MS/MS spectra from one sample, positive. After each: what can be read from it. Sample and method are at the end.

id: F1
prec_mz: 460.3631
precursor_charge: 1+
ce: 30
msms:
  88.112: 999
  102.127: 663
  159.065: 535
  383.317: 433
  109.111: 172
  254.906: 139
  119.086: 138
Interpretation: The ion is C25H50NO6+. It comes off at 1210 s.

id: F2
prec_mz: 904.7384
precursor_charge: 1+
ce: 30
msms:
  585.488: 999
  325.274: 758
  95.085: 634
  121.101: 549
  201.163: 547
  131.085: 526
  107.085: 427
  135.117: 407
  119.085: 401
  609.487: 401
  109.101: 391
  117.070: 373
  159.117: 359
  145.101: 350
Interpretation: Ion formula probably C58H98NO6+. It comes off at 1210 s.

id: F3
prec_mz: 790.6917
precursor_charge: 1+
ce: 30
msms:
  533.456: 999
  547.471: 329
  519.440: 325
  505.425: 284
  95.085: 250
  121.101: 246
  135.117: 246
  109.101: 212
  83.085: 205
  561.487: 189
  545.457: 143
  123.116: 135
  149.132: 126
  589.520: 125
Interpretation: Fragment formulas: 547.471 C35H63O4+, 533.456 C34H61O4+. Lipid: TG 46:3 (C49H88O6, [M+NH4]+). It comes off at 1210 s.

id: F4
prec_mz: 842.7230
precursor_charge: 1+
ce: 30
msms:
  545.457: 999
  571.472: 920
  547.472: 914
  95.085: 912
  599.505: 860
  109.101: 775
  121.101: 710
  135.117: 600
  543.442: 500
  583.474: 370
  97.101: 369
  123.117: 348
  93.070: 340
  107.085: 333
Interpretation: The ion is C53H96NO6+. Likely class: Glycerolipids. It comes off at 1210 s.

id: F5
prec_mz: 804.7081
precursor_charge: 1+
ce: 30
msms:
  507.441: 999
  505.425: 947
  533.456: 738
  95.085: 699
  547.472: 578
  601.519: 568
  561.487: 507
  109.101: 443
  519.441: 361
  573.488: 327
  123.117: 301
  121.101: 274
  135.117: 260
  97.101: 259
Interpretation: Main product ions: 533.456 C34H61O4+, 507.441 C32H59O4+, 505.425 C32H57O4+, 95.085 C7H11+. triacylglycerol; TG 47:3; C50H90O6; [M+NH4]+. It comes off at 1210 s.

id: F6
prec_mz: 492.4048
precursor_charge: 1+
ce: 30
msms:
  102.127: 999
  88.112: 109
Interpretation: Ion formula probably C30H54NO4+. It comes off at 1210 s.

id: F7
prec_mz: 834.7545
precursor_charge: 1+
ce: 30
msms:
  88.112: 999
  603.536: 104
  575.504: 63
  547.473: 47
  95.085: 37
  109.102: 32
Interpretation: The ion is C52H100NO6+. It comes off at 1211 s.

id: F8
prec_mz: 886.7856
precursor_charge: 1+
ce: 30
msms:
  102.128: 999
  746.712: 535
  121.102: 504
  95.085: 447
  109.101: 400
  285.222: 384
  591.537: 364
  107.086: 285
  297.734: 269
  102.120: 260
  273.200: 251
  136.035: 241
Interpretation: The ion is C56H104NO6+. Likely class: Glycerolipids. It comes off at 1211 s.

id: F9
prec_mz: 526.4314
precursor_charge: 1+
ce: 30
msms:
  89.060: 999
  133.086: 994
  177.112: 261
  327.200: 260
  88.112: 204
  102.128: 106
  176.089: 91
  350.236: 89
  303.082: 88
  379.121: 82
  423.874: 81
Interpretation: The ion is C27H60NO8+. It comes off at 1211 s.

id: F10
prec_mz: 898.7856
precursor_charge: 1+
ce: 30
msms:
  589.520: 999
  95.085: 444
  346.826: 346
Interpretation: The ion is C57H104NO6+. It comes off at 1212 s.

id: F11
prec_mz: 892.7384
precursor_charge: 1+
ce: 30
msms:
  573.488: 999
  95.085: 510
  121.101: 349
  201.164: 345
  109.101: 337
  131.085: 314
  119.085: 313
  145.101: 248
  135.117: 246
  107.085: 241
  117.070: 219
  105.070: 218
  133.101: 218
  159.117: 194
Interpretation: Lipid: TG 54:8 (C57H94O6, [M+NH4]+). It comes off at 1213 s.

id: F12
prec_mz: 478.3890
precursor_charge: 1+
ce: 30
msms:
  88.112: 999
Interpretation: The ion is C29H52NO4+. It comes off at 1213 s.

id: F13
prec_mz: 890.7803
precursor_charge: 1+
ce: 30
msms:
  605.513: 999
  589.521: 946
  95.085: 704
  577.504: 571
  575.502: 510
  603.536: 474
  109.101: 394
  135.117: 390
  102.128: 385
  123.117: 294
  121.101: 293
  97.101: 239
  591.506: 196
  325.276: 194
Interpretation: Main product ions: 605.513 C38H69O5+, 577.504 C33H69O7+, 575.502 C37H67O4+, 135.117 C10H15+, 109.101 C8H13+, 95.085 C7H11+. The ion is C55H104NO7+. It comes off at 1213 s.

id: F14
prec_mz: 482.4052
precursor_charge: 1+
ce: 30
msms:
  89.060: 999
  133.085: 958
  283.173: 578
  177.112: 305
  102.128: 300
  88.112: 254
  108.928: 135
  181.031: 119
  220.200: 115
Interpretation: The ion is C25H56NO7+. Likely class: Organooxygen compounds. It comes off at 1214 s.

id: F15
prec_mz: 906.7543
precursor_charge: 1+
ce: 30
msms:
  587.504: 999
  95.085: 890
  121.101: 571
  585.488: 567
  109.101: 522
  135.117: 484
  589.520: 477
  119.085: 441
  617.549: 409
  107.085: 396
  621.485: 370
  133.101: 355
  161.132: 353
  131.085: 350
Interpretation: triacylglycerol; TG 55:8; C58H96O6; [M+NH4]+. It comes off at 1215 s.

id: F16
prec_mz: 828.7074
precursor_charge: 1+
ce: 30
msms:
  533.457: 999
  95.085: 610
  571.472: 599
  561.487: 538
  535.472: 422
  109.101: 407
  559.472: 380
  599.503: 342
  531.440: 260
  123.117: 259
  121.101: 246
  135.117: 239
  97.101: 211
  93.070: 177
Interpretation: Assigned ions: 571.472 C37H63O4+, 533.457 C34H61O4+, 95.085 C7H11+. [M+NH4]+ of TG 49:5, C52H90O6 (rule-based lipid annotation). It comes off at 1215 s.

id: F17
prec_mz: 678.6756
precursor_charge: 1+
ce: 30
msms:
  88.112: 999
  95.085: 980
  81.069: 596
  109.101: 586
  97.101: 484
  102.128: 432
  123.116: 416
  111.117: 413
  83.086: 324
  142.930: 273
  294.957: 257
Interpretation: Peaks explained: 109.101 C8H13+, 95.085 C7H11+, 81.069 C6H9+. Ion formula probably C44H88NO3+. It comes off at 1215 s.

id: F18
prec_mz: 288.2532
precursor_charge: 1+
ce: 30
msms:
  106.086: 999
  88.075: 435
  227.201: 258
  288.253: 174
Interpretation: [M+H]+ of C16H33NO3: Lauryl diethanolamide, CCCCCCCCCCCC(=O)N(CCO)CCO, or an isomer much like it. It comes off at 1216 s.
Structure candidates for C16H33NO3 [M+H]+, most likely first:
Lauryl diethanolamide, CCCCCCCCCCCC(=O)N(CCO)CCO (16%)
not listed (84%)

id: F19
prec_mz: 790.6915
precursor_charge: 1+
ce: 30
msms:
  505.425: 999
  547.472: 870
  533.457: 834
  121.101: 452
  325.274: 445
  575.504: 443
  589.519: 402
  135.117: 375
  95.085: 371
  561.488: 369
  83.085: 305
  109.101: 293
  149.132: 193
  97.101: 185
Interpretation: Lipid: TG 46:3 (C49H88O6, [M+NH4]+). It comes off at 1216 s.

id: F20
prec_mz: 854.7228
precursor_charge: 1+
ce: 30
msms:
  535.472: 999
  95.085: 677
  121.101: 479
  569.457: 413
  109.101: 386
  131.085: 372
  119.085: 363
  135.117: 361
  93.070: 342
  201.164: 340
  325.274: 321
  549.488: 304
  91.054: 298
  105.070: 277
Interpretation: Fragment formulas: 569.457 C37H61O4+, 535.472 C34H63O4+, 121.101 C9H13+, 95.085 C7H11+. The ion is C54H96NO6+. It comes off at 1216 s.

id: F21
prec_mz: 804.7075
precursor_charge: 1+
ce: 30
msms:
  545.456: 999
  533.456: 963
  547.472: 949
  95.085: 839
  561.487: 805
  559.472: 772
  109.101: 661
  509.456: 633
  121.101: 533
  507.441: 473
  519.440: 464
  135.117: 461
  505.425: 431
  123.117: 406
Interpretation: triacylglycerol; TG 47:3; C50H90O6; [M+NH4]+. It comes off at 1216 s.

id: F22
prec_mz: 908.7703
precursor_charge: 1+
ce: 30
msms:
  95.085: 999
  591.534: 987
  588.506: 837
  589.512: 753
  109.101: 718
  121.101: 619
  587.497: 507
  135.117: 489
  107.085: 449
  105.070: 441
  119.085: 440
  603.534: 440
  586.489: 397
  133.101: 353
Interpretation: Peaks explained: 591.534 C38H71O4+, 135.117 C10H15+, 121.101 C9H13+, 109.101 C8H13+, 107.085 C8H11+, 95.085 C7H11+. Ion C58H102NO6+, likely [M+NH4]+ of C58H98O6; structure open. Likely class: Glycerolipids. It comes off at 1216 s.

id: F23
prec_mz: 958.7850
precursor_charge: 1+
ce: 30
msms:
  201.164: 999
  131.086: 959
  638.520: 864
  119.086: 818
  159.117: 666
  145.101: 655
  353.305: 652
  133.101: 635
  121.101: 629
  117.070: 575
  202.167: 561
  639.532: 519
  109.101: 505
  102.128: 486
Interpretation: The ion is C62H104NO6+. It comes off at 1216 s.

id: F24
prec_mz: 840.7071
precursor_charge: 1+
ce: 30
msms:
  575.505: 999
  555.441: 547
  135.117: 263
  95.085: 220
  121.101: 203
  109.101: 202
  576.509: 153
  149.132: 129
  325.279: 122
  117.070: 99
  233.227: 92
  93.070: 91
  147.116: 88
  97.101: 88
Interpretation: Fragment formulas: 555.441 C36H59O4+, 135.117 C10H15+, 95.085 C7H11+. The ion is C53H94NO6+. It comes off at 1216 s.

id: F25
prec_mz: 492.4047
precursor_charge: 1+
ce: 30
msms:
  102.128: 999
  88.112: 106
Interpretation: Main product ions: 102.128 C6H16N+, 88.112 C5H14N+. Ion formula probably C30H54NO4+. It comes off at 1217 s.

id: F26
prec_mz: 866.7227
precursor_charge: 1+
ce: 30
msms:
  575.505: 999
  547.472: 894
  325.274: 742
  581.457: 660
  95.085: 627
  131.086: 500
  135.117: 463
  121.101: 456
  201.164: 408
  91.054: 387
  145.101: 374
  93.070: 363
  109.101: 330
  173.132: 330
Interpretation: Peaks explained: 581.457 C38H61O4+, 547.472 C35H63O4+, 325.274 C20H37O3+. The ion is C55H96NO6+. It comes off at 1218 s.

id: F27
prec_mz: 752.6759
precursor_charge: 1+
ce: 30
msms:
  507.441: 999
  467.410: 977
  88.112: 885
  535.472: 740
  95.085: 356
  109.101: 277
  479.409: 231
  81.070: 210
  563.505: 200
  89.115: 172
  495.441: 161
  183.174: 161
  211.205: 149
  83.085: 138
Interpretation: Fragment formulas: 535.472 C34H63O4+, 507.441 C32H59O4+, 479.409 C30H55O4+, 467.410 C29H55O4+, 109.101 C8H13+, 95.085 C7H11+. The ion is C46H90NO6+. It comes off at 1218 s.

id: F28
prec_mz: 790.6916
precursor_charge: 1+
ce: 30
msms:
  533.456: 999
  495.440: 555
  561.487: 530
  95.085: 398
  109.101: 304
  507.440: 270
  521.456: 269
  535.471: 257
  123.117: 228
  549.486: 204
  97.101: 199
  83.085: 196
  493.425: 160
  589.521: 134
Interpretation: Fragments: 561.487 C36H65O4+, 533.456 C34H61O4+, 495.440 C31H59O4+. Lipid: TG 46:3 (C49H88O6, [M+NH4]+). It comes off at 1218 s.

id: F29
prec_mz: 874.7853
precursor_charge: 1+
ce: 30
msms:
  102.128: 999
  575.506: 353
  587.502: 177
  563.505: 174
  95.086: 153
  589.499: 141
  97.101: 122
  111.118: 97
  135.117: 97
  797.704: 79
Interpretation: Main product ions: 587.502 C38H67O4+, 135.117 C10H15+, 97.101 C7H13+, 95.086 C7H11+. The ion is C55H104NO6+. It comes off at 1218 s.

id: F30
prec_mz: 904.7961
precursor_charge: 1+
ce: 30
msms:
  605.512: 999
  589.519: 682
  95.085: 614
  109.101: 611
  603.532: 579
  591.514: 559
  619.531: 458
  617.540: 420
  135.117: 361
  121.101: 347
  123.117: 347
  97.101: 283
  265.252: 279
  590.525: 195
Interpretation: The ion is C56H106NO7+. Likely class: Glycerolipids. It comes off at 1218 s.

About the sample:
Organism or sample type: Caenorhabditis elegans
Acquired on: Thermo Orbitrap ID-X Tribrid
Study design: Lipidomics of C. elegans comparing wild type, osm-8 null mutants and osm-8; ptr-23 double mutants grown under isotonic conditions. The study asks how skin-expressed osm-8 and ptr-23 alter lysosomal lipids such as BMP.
Run details: time: day 1 adult; method: positive mode lipidomics, C18; material: whole worms (day 1 adults); medium: NGM plates with OP50, 51 mM NaCl; genotype: wild type
Project: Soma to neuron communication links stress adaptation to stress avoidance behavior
